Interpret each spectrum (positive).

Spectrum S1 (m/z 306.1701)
strong (>30%): 306.1699 [precursor]
medium (5-30%): 288.1594 [C17H22NO3+ (loss of H2O)] 274.1438 [C16H20NO3+ (loss of CH4O)] 260.1646 [C16H22NO2+ (loss of CH2O2)] 256.1332 [C16H18NO2+ (loss of CH6O2)] 228.1383 [C15H18NO+ (loss of C2H6O3)] 205.0860 [C12H13O3+] 96.0807 [C6H10N+]
weak (<5%): 288.1958 288.1230 274.1070 273.1357 270.1486 [C17H20NO2+ (loss of 2 H2O)] 260.2007 260.1283 [C15H18NO3+ (loss of C2H6O)] 246.1124 [C14H16NO3+ (loss of C3H8O)] 228.1021 [C14H14NO2+ (loss of C3H10O2)] 214.0862 210.1278 [C15H16N+ (loss of C2H8O4)] 200.1432 [C14H18N+] 191.0704 [C11H11O3+] 177.0910 [C11H13O2+] 173.0597 [C11H9O2+] 143.0855 [C11H11+] 119.0855 [C9H11+] 86.0600 [C4H8NO+] 84.0806 [C5H10N+] 83.0728
Result: Ion C17H24NO4+, likely [M+H]+ of C17H23NO4; structure open. Estimated probability 0.89. Eluted at 197 s.

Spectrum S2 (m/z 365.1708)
strong (>30%): 365.1713 [precursor]
medium (5-30%): 347.1600 [C18H23N2O5+ (loss of H2O)] 347.1231 347.0292 333.1444 [C17H21N2O5+ (loss of CH4O)] 333.1081 305.1135 [C15H17N2O5+ (loss of C3H8O)]
weak (<5%): 348.1447 [C18H22NO6+ (loss of NH3)] 319.1313 319.0814 315.1339 [C17H19N2O4+ (loss of CH6O2)] 305.1500 [C16H21N2O4+ (loss of C2H4O2)] 301.1062 [C17H17O5+ (loss of CH8N2O)] 291.1355 287.1029 [C15H15N2O4+ (loss of C3H10O2)] 274.1070 [C15H16NO4+ (loss of C3H9NO2)] 273.1243 273.1115 [C16H17O4+ (loss of C2H8N2O2)] 257.1168 [C16H17O3+] 231.1010 [C14H15O3+] 213.0908 [C14H13O2+] 201.0907 [C13H13O2+] 199.1118 [C14H15O+] 199.0752 [C13H11O2+] 196.0602 [C9H10NO4+] 173.0960 [C12H13O+] 136.0757 [C8H10NO+] 124.0755 [C7H10NO+]
Result: Composition C18H25N2O6+; not identified further. Estimated probability 0.97. Eluted at 200 s.

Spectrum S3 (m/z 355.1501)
strong (>30%): 355.1512 [precursor] 337.1395 [C16H21N2O6+ (loss of H2O)] 323.1240 [C15H19N2O6+ (loss of CH4O)]
medium (5-30%): 338.1237 [C16H20NO7+ (loss of NH3)] 337.2842 323.1592 319.1168 309.0962 [C15H17O7+ (loss of CH6N2)] 295.1291 [C14H19N2O5+ (loss of C2H4O2)] 292.1177 [C15H18NO5+ (loss of CH5NO2)] 291.1225 278.1019 [C14H16NO5+ (loss of C2H7NO2)] 277.1187 [C14H17N2O4+ (loss of C2H6O3)] 263.1046 259.0961 [C15H15O4+ (loss of CH8N2O3)] 245.0804 [C14H13O4+] 231.1010 [C14H15O3+] 231.0648 [C13H11O4+] 219.1013 [C13H15O3+] 217.0856 [C13H13O3+] 203.1061 [C13H15O2+] 201.0909 [C13H13O2+] 189.0907 [C12H13O2+] 173.0958 [C12H13O+] 170.1536 [C10H20NO+] 168.1381 [C10H18NO+] 152.0703 [C8H10NO2+] 135.0800 [C9H11O+]
Result: Best ion formula, uncertain: C16H23N2O7+. Estimated probability 0.79. Eluted at 199 s.

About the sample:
Mass spectrometer: Orbitrap Fusion Lumos
This injection: method: positive mode, MS2, Orbitrap Fusion Lumos; material: algal extract mixed with marine dissolved organic matter
Data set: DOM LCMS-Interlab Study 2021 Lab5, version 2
